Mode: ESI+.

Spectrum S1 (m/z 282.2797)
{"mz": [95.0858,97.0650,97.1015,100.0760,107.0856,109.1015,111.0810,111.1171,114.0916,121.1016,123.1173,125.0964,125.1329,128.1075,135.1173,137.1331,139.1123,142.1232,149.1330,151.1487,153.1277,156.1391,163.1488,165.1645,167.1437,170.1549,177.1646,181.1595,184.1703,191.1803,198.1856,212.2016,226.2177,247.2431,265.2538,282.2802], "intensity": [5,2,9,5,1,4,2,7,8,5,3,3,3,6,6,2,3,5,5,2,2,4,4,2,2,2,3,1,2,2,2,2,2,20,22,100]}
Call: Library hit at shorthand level: FA 18:1 amide | C18H35NO | [M+H]+. Retention time: 10.4 min.
Assigned peaks: m/z 282.2802 C18H36NO+ precursor | m/z 265.2538 C18H33O+ | m/z 247.2431 C18H31+ | m/z 226.2177 C14H28NO+ | m/z 212.2016 C13H26NO+ | m/z 198.1856 C12H24NO+ | m/z 184.1703 C11H22NO+ | m/z 181.1595 C12H21O+ | m/z 170.1549 C10H20NO+ | m/z 167.1437 C11H19O+ | m/z 165.1645 C12H21+ | m/z 156.1391 C9H18NO+ | m/z 153.1277 C10H17O+ | m/z 151.1487 C11H19+ | m/z 149.1330 C11H17+ | m/z 142.1232 C8H16NO+ | m/z 139.1123 C9H15O+ | m/z 137.1331 C10H17+ | m/z 135.1173 C10H15+ | m/z 128.1075 C7H14NO+ | m/z 125.1329 C9H17+ | m/z 125.0964 C8H13O+ | m/z 123.1173 C9H15+ | m/z 121.1016 C9H13+ | m/z 114.0916 C6H12NO+ | m/z 111.1171 C8H15+ | m/z 111.0810 C7H11O+ | m/z 109.1015 C8H13+ | m/z 107.0856 C8H11+ | m/z 100.0760 C5H10NO+ | m/z 97.1015 C7H13+ | m/z 97.0650 C6H9O+ | m/z 95.0858 C7H11+

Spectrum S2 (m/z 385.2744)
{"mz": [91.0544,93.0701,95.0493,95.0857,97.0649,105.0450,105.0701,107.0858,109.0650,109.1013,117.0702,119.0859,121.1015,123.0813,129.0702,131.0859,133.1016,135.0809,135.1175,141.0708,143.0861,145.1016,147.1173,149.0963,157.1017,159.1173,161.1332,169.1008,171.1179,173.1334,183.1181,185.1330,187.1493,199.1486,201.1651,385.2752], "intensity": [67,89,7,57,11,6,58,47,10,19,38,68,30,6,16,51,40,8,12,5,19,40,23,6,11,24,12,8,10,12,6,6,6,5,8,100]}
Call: Composition C25H37O3+; not identified further. Retention time: 12.0 min.
Assigned peaks: m/z 385.2752 C25H37O3+ precursor | m/z 201.1651 C15H21+ | m/z 199.1486 C15H19+ | m/z 187.1493 C14H19+ | m/z 185.1330 C14H17+ | m/z 183.1181 C14H15+ | m/z 173.1334 C13H17+ | m/z 171.1179 C13H15+ | m/z 169.1008 C13H13+ | m/z 161.1332 C12H17+ | m/z 159.1173 C12H15+ | m/z 157.1017 C12H13+ | m/z 149.0963 C10H13O+ | m/z 147.1173 C11H15+ | m/z 145.1016 C11H13+ | m/z 143.0861 C11H11+ | m/z 141.0708 C11H9+ | m/z 135.1175 C10H15+ | m/z 135.0809 C9H11O+ | m/z 133.1016 C10H13+ | m/z 131.0859 C10H11+ | m/z 129.0702 C10H9+ | m/z 123.0813 C8H11O+ | m/z 121.1015 C9H13+ | m/z 119.0859 C9H11+ | m/z 117.0702 C9H9+ | m/z 109.1013 C8H13+ | m/z 109.0650 C7H9O+ | m/z 107.0858 C8H11+ | m/z 105.0701 C8H9+ | m/z 97.0649 C6H9O+ | m/z 95.0857 C7H11+ | m/z 95.0493 C6H7O+ | m/z 93.0701 C7H9+ | m/z 91.0544 C7H7+

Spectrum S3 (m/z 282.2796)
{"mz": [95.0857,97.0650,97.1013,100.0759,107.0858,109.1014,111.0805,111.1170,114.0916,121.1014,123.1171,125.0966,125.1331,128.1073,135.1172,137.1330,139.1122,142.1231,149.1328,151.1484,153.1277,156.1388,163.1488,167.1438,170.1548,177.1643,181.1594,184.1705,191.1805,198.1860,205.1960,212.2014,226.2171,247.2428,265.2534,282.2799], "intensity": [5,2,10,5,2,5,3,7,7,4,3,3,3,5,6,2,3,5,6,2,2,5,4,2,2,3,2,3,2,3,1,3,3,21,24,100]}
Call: C18H35NO, seen as [M+H]+: FA 18:1 amide. Retention time: 12.3 min.
Assigned peaks: m/z 282.2799 C18H36NO+ precursor | m/z 265.2534 C18H33O+ | m/z 247.2428 C18H31+ | m/z 226.2171 C14H28NO+ | m/z 212.2014 C13H26NO+ | m/z 198.1860 C12H24NO+ | m/z 184.1705 C11H22NO+ | m/z 181.1594 C12H21O+ | m/z 170.1548 C10H20NO+ | m/z 167.1438 C11H19O+ | m/z 156.1388 C9H18NO+ | m/z 153.1277 C10H17O+ | m/z 151.1484 C11H19+ | m/z 149.1328 C11H17+ | m/z 142.1231 C8H16NO+ | m/z 139.1122 C9H15O+ | m/z 137.1330 C10H17+ | m/z 135.1172 C10H15+ | m/z 128.1073 C7H14NO+ | m/z 125.1331 C9H17+ | m/z 125.0966 C8H13O+ | m/z 123.1171 C9H15+ | m/z 121.1014 C9H13+ | m/z 114.0916 C6H12NO+ | m/z 111.1170 C8H15+ | m/z 111.0805 C7H11O+ | m/z 109.1014 C8H13+ | m/z 107.0858 C8H11+ | m/z 100.0759 C5H10NO+ | m/z 97.1013 C7H13+ | m/z 97.0650 C6H9O+ | m/z 95.0857 C7H11+

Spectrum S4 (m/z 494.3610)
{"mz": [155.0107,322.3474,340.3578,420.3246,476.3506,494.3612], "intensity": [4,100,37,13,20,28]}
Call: [M+H]+ of LPE O-20:1, C25H52NO6P. Retention time: 12.8 min.
Assigned peaks: m/z 494.3612 C25H53NO6P+ precursor | m/z 476.3506 C25H51NO5P+ | m/z 420.3246 C22H47NO4P+ | m/z 340.3578 C22H46NO+ | m/z 322.3474 C22H44N+

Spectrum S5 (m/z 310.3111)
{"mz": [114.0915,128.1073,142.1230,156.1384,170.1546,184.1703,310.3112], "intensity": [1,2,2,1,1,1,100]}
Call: C20H40NO+; most likely C20H39NO as [M+H]+. No structure assigned. Retention time: 11.4 min.
Assigned peaks: m/z 310.3112 C20H40NO+ precursor | m/z 184.1703 C11H22NO+ | m/z 170.1546 C10H20NO+ | m/z 156.1384 C9H18NO+ | m/z 142.1230 C8H16NO+ | m/z 128.1073 C7H14NO+ | m/z 114.0915 C6H12NO+

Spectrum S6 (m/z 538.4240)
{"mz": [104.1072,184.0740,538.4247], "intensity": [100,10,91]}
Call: Composition C28H61NO6P+; not identified further. Retention time: 12.6 min.
Assigned peaks: m/z 538.4247 C28H61NO6P+ precursor | m/z 184.0740 C5H15NO4P+ | m/z 104.1072 C5H14NO+

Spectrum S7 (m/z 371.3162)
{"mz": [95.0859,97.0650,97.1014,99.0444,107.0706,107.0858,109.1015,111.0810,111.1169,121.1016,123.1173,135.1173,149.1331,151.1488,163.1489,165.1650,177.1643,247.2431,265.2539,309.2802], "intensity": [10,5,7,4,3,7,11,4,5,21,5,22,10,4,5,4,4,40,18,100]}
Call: C22H43O4+; most likely C22H42O4 as [M+H]+. No structure assigned. Retention time: 11.3 min.
Chance of each structure for C22H42O4 [M+H]+: 2-(2-hydroxyethoxy)ethyl (Z)-octadec-9-enoate, CCCCCCCCC=CCCCCCCCC(=O)OCCOCCO: 0.48 | not listed: 0.52
Assigned peaks: m/z 309.2802 C20H37O2+ | m/z 265.2539 C18H33O+ | m/z 177.1643 C13H21+ | m/z 163.1489 C12H19+ | m/z 151.1488 C11H19+ | m/z 149.1331 C11H17+ | m/z 135.1173 C10H15+ | m/z 123.1173 C9H15+ | m/z 121.1016 C9H13+ | m/z 111.1169 C8H15+ | m/z 111.0810 C7H11O+ | m/z 109.1015 C8H13+ | m/z 107.0858 C8H11+ | m/z 99.0444 C5H7O2+ | m/z 97.1014 C7H13+ | m/z 97.0650 C6H9O+ | m/z 95.0859 C7H11+

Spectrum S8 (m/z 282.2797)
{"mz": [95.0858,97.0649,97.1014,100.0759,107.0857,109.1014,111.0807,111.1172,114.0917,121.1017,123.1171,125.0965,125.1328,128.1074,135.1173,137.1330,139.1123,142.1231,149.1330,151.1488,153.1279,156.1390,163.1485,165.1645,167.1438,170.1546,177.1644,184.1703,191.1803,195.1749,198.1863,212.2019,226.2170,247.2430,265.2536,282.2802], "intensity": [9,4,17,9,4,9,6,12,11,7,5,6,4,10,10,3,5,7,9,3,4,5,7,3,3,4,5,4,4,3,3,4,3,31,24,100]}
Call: C18H35NO, seen as [M+H]+: FA 18:1 amide. The chain is known only by its carbons and double bonds. Retention time: 11.9 min.
Assigned peaks: m/z 282.2802 C18H36NO+ precursor | m/z 265.2536 C18H33O+ | m/z 247.2430 C18H31+ | m/z 226.2170 C14H28NO+ | m/z 212.2019 C13H26NO+ | m/z 198.1863 C12H24NO+ | m/z 195.1749 C13H23O+ | m/z 184.1703 C11H22NO+ | m/z 170.1546 C10H20NO+ | m/z 167.1438 C11H19O+ | m/z 165.1645 C12H21+ | m/z 156.1390 C9H18NO+ | m/z 153.1279 C10H17O+ | m/z 151.1488 C11H19+ | m/z 149.1330 C11H17+ | m/z 142.1231 C8H16NO+ | m/z 139.1123 C9H15O+ | m/z 137.1330 C10H17+ | m/z 135.1173 C10H15+ | m/z 128.1074 C7H14NO+ | m/z 125.1328 C9H17+ | m/z 125.0965 C8H13O+ | m/z 123.1171 C9H15+ | m/z 121.1017 C9H13+ | m/z 114.0917 C6H12NO+ | m/z 111.1172 C8H15+ | m/z 111.0807 C7H11O+ | m/z 109.1014 C8H13+ | m/z 107.0857 C8H11+ | m/z 100.0759 C5H10NO+ | m/z 97.1014 C7H13+ | m/z 97.0649 C6H9O+ | m/z 95.0858 C7H11+

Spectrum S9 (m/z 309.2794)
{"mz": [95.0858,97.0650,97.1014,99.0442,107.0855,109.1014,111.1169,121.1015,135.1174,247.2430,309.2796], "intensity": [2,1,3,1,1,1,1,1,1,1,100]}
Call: Composition C20H37O2+; not identified further. Retention time: 11.3 min.
Assigned peaks: m/z 309.2796 C20H37O2+ precursor | m/z 247.2430 C18H31+ | m/z 135.1174 C10H15+ | m/z 121.1015 C9H13+ | m/z 111.1169 C8H15+ | m/z 109.1014 C8H13+ | m/z 107.0855 C8H11+ | m/z 99.0442 C5H7O2+ | m/z 97.1014 C7H13+ | m/z 97.0650 C6H9O+ | m/z 95.0858 C7H11+

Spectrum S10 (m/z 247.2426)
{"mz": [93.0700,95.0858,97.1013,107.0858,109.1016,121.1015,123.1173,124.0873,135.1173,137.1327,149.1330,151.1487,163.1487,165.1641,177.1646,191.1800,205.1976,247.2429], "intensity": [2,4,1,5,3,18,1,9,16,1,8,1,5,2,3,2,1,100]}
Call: Composition C18H31+; not identified further. Retention time: 10.9 min.
Assigned peaks: m/z 247.2429 C18H31+ precursor | m/z 191.1800 C14H23+ | m/z 177.1646 C13H21+ | m/z 165.1641 C12H21+ | m/z 163.1487 C12H19+ | m/z 151.1487 C11H19+ | m/z 149.1330 C11H17+ | m/z 137.1327 C10H17+ | m/z 135.1173 C10H15+ | m/z 123.1173 C9H15+ | m/z 121.1015 C9H13+ | m/z 109.1016 C8H13+ | m/z 107.0858 C8H11+ | m/z 97.1013 C7H13+ | m/z 95.0858 C7H11+ | m/z 93.0700 C7H9+

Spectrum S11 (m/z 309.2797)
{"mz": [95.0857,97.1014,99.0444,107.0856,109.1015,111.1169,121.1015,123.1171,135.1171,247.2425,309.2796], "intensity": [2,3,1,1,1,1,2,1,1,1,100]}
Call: Composition C20H37O2+; not identified further. Retention time: 11.1 min.
Assigned peaks: m/z 309.2796 C20H37O2+ precursor | m/z 247.2425 C18H31+ | m/z 135.1171 C10H15+ | m/z 123.1171 C9H15+ | m/z 121.1015 C9H13+ | m/z 111.1169 C8H15+ | m/z 109.1015 C8H13+ | m/z 107.0856 C8H11+ | m/z 99.0444 C5H7O2+ | m/z 97.1014 C7H13+ | m/z 95.0857 C7H11+

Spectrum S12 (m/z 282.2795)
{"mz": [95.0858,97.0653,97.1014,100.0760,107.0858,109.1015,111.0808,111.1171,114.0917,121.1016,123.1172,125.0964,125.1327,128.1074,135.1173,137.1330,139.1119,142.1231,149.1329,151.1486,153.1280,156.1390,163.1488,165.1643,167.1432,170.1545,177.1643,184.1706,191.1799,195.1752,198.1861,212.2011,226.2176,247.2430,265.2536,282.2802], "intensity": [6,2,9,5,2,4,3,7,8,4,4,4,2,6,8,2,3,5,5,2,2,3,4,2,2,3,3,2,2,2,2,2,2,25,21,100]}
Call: C18H35NO, seen as [M+H]+: FA 18:1 amide. Retention time: 12.8 min.
Assigned peaks: m/z 282.2802 C18H36NO+ precursor | m/z 265.2536 C18H33O+ | m/z 247.2430 C18H31+ | m/z 226.2176 C14H28NO+ | m/z 212.2011 C13H26NO+ | m/z 198.1861 C12H24NO+ | m/z 195.1752 C13H23O+ | m/z 184.1706 C11H22NO+ | m/z 170.1545 C10H20NO+ | m/z 167.1432 C11H19O+ | m/z 165.1643 C12H21+ | m/z 156.1390 C9H18NO+ | m/z 153.1280 C10H17O+ | m/z 151.1486 C11H19+ | m/z 149.1329 C11H17+ | m/z 142.1231 C8H16NO+ | m/z 139.1119 C9H15O+ | m/z 137.1330 C10H17+ | m/z 135.1173 C10H15+ | m/z 128.1074 C7H14NO+ | m/z 125.1327 C9H17+ | m/z 125.0964 C8H13O+ | m/z 123.1172 C9H15+ | m/z 121.1016 C9H13+ | m/z 114.0917 C6H12NO+ | m/z 111.1171 C8H15+ | m/z 111.0808 C7H11O+ | m/z 109.1015 C8H13+ | m/z 107.0858 C8H11+ | m/z 100.0760 C5H10NO+ | m/z 97.1014 C7H13+ | m/z 97.0653 C6H9O+ | m/z 95.0858 C7H11+

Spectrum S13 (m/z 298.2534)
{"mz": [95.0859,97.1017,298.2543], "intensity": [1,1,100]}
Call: Composition C21H32N+; not identified further. Retention time: 11.2 min.
Assigned peaks: m/z 298.2543 C21H32N+ precursor | m/z 97.1017 C7H13+ | m/z 95.0859 C7H11+

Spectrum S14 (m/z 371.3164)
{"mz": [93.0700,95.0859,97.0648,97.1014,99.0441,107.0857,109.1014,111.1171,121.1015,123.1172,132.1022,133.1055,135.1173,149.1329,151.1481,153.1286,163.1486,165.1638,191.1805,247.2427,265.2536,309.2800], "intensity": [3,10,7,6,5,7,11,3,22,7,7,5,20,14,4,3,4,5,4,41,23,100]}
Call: C22H43O4+; most likely C22H42O4 as [M+H]+. No structure assigned. Retention time: 11.1 min.
Chance of each structure for C22H42O4 [M+H]+: 2-(2-hydroxyethoxy)ethyl (Z)-octadec-9-enoate, CCCCCCCCC=CCCCCCCCC(=O)OCCOCCO: 0.48 | not listed: 0.52
Assigned peaks: m/z 309.2800 C20H37O2+ | m/z 265.2536 C18H33O+ | m/z 165.1638 C12H21+ | m/z 163.1486 C12H19+ | m/z 151.1481 C11H19+ | m/z 149.1329 C11H17+ | m/z 135.1173 C10H15+ | m/z 123.1172 C9H15+ | m/z 121.1015 C9H13+ | m/z 109.1014 C8H13+ | m/z 107.0857 C8H11+ | m/z 99.0441 C5H7O2+ | m/z 97.1014 C7H13+ | m/z 97.0648 C6H9O+ | m/z 95.0859 C7H11+

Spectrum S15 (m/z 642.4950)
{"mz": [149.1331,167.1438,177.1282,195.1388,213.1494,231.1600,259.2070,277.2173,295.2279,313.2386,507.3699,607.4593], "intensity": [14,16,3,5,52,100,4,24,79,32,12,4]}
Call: C36H68NO8+; most likely C36H64O8 as [M+NH4]+. No structure assigned. Retention time: 11.4 min.
Assigned peaks: m/z 313.2386 C18H33O4+ | m/z 295.2279 C18H31O3+ | m/z 277.2173 C18H29O2+ | m/z 231.1600 C12H23O4+ | m/z 213.1494 C12H21O3+ | m/z 195.1388 C12H19O2+ | m/z 167.1438 C11H19O+ | m/z 149.1331 C11H17+

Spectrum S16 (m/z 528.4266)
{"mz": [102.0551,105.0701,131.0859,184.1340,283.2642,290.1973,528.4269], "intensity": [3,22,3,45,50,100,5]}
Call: Composition C30H58NO6+; not identified further. Retention time: 12.3 min.
Assigned peaks: m/z 528.4269 C30H58NO6+ precursor | m/z 290.1973 C14H28NO5+ | m/z 283.2642 C18H35O2+ | m/z 184.1340 C10H18NO2+ | m/z 105.0701 C8H9+

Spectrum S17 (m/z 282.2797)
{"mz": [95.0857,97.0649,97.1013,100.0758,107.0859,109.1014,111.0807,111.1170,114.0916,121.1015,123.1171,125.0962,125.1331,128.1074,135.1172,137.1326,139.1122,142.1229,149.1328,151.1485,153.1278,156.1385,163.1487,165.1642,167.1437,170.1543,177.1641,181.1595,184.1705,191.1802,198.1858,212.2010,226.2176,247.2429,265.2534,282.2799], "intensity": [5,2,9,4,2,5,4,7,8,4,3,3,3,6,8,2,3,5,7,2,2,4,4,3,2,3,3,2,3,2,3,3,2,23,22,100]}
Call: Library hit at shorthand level: FA 18:1 amide | C18H35NO | [M+H]+. Retention time: 11.6 min.
Assigned peaks: m/z 282.2799 C18H36NO+ precursor | m/z 265.2534 C18H33O+ | m/z 247.2429 C18H31+ | m/z 226.2176 C14H28NO+ | m/z 212.2010 C13H26NO+ | m/z 198.1858 C12H24NO+ | m/z 184.1705 C11H22NO+ | m/z 181.1595 C12H21O+ | m/z 170.1543 C10H20NO+ | m/z 167.1437 C11H19O+ | m/z 165.1642 C12H21+ | m/z 156.1385 C9H18NO+ | m/z 153.1278 C10H17O+ | m/z 151.1485 C11H19+ | m/z 149.1328 C11H17+ | m/z 142.1229 C8H16NO+ | m/z 139.1122 C9H15O+ | m/z 137.1326 C10H17+ | m/z 135.1172 C10H15+ | m/z 128.1074 C7H14NO+ | m/z 125.1331 C9H17+ | m/z 125.0962 C8H13O+ | m/z 123.1171 C9H15+ | m/z 121.1015 C9H13+ | m/z 114.0916 C6H12NO+ | m/z 111.1170 C8H15+ | m/z 111.0807 C7H11O+ | m/z 109.1014 C8H13+ | m/z 107.0859 C8H11+ | m/z 100.0758 C5H10NO+ | m/z 97.1013 C7H13+ | m/z 97.0649 C6H9O+ | m/z 95.0857 C7H11+

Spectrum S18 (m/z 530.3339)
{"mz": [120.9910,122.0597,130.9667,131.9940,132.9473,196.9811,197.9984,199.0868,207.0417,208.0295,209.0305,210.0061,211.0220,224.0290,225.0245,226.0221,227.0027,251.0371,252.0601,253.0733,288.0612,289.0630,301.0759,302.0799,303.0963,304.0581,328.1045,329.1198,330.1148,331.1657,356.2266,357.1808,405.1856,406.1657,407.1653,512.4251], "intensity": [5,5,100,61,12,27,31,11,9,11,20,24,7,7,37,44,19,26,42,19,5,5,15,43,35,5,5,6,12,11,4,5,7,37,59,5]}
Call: No confident match or formula. Retention time: 11.1 min.

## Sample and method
Organism: Homo sapiens
MS platform: LTQ Orbitrap Velos
Strain: HEK293T-ACE2
Material: cells
Treatment: mock infection
Title: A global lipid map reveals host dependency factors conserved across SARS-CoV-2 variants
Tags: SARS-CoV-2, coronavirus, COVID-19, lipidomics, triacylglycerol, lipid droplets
